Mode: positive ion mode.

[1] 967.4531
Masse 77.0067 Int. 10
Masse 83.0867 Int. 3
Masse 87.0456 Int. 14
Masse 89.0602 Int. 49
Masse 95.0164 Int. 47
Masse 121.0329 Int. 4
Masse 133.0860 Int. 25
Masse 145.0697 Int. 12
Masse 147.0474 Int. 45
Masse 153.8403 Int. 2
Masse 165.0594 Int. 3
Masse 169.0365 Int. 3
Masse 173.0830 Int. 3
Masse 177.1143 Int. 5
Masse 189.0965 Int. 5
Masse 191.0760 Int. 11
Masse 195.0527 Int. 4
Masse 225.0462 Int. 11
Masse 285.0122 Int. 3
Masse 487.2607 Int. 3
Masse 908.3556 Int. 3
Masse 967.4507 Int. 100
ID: No confident match or formula. Retention time: 324 s.

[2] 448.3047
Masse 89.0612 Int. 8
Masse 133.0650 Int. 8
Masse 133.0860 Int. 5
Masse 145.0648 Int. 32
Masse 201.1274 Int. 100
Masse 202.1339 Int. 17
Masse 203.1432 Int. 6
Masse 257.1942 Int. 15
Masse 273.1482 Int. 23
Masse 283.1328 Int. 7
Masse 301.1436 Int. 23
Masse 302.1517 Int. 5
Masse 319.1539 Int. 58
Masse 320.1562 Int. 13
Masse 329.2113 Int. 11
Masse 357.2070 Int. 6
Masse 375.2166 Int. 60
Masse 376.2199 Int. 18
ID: Unassigned. Retention time: 339 s.

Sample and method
Listed for the study as a whole: Homo sapiens, environmental samples
MS platform: Orbitrap (Q-Exactive)
Study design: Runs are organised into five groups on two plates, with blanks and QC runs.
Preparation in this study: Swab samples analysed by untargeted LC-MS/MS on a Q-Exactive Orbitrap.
Sample metadata: material: swab
Accession: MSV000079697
